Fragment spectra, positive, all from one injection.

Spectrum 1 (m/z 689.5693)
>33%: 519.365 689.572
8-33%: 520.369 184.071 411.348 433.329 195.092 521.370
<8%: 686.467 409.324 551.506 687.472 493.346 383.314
Likely formula C41H78O6 ([M+Na]+, ion C41H78NaO6+). Class: Glycerolipids. RT 627 s.
Fragment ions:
- 409.324 = C23H46NaO4+
- 411.348 = C25H47O4+
- 433.329 = C25H46NaO4+
- 493.346 = C27H50NaO6+ (C14H28 lost)
- 519.365 = C29H52NaO6+ (C12H26 lost)
- 551.506 = C35H67O4+ (C6H11NaO2 lost)
- 689.572 = C41H78NaO6+ precursor

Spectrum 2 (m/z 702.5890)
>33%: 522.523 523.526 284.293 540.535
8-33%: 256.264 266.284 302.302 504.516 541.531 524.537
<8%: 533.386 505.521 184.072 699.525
Tentative: HexCer 34:0;O2 (C40H79NO8, [M+H]+). Compound class: hexosylceramide. RT 636 s.
Fragment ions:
- 256.264 = C16H34NO+
- 266.284 = C18H36N+
- 284.293 = C18H38NO+
- 504.516 = C34H66NO+ (C6H14O7 lost)
- 522.523 = C34H68NO2+ (C6H12O6 lost)
- 540.535 = C34H70NO3+ (C6H10O5 lost)

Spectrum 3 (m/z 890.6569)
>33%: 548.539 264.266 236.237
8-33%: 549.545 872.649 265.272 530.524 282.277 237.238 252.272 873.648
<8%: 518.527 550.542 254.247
Likely formula C48H91NO13 ([M+H]+, ion C48H92NO13+). Class: Sphingolipids. RT 640 s.
Fragment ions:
- 236.237 = C16H30N+
- 254.247 = C16H32NO+
- 264.266 = C18H34N+
- 282.277 = C18H36NO+
- 518.527 = C35H68NO+
- 530.524 = C36H68NO+
- 548.539 = C36H70NO2+
- 872.649 = C48H90NO12+ (H2O lost)

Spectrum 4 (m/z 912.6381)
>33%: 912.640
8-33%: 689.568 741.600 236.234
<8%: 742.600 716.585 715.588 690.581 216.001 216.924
Lipid Hex2Cer 36:1;O2 (C48H91NO13, [M+Na]+); chains and positions are not fixed. Another ion of the same compound would help confirm this. RT 640 s.
Fragment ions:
- 236.234 = C14H31NNa+
- 742.600 = C46H80NO6+ (C2H11NaO7 lost)
- 912.640 = C48H91NNaO13+ precursor

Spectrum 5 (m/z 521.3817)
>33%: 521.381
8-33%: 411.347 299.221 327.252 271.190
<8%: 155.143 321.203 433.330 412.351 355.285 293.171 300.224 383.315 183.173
Likely formula C29H54O6 ([M+Na]+, ion C29H54NaO6+). Class: Glycerolipids. RT 646 s.
Fragment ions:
- 155.143 = C10H19O+
- 183.173 = C12H23O+
- 271.190 = C15H27O4+
- 293.171 = C15H26NaO4+
- 299.221 = C17H31O4+
- 321.203 = C17H30NaO4+
- 327.252 = C19H35O4+ (C10H19NaO2 lost)
- 355.285 = C21H39O4+ (C8H15NaO2 lost)
- 411.347 = C25H47O4+ (C4H7NaO2 lost)
- 521.381 = C29H54NaO6+ precursor

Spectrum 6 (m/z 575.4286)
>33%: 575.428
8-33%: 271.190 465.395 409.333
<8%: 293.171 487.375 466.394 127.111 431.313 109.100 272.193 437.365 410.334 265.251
Likely formula C33H60O6 ([M+Na]+, ion C33H60NaO6+). Class: Glycerolipids. RT 677 s.
Fragment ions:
- 109.100 = C8H13+
- 127.111 = C8H15O+
- 271.190 = C15H27O4+
- 293.171 = C15H26NaO4+
- 431.313 = C25H44NaO4+ (C8H16O2 lost)
- 437.365 = C27H49O4+ (C6H11NaO2 lost)
- 465.395 = C29H53O4+ (C4H7NaO2 lost)
- 575.428 = C33H60NaO6+ precursor

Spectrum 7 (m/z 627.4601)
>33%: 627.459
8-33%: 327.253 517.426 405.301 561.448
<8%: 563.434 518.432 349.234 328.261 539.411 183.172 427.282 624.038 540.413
Likely formula C37H64O6 ([M+Na]+, ion C37H64NaO6+). Class: Glycerolipids. RT 685 s.
Fragment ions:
- 183.172 = C12H23O+
- 327.253 = C19H35O4+
- 405.301 = C25H41O4+
- 427.282 = C25H40NaO4+
- 517.426 = C33H57O4+ (C4H7NaO2 lost)
- 539.411 = C35H55O4+ (C2H9NaO2 lost)
- 627.459 = C37H64NaO6+ precursor

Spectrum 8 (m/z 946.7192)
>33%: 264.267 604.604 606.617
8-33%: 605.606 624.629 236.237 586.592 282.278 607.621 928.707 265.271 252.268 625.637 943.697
Likely formula C52H99NO13 ([M+H]+, ion C52H100NO13+). Class: Sphingolipids. RT 787 s.
Fragment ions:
- 236.237 = C16H30N+
- 252.268 = C17H34N+
- 264.267 = C18H34N+
- 282.278 = C18H36NO+
- 586.592 = C40H76NO+
- 604.604 = C40H78NO2+
- 606.617 = C40H80NO2+
- 624.629 = C40H82NO3+
- 928.707 = C52H98NO12+ (H2O lost)

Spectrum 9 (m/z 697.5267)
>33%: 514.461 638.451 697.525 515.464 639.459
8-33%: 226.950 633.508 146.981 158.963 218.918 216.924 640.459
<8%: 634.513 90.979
Likely formula C37H75N2O6P ([M+Na]+, ion C37H75N2NaO6P+). RT 789 s.
Fragment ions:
- 633.508 = C36H71N2NaO3P+ (CH2O2 + H2O lost)
- 638.451 = C34H66NNaO6P+ (C3H9N lost)
- 697.525 = C37H75N2NaO6P+ precursor

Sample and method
Source given for the study: food metagenome
Instrument: maXis
Study design: Food and beverage samples (tea, coffee, tomato, meat, milk and yogurt) were profiled by untargeted LC-MS/MS as part of a FoodOmics class project. The design is mainly a survey of food types, with some time-course tomato samples.
Sample: material: cow milk; extract: ethanol; method: C18 reversed-phase UHPLC, maXis Impact, positive mode
Dataset: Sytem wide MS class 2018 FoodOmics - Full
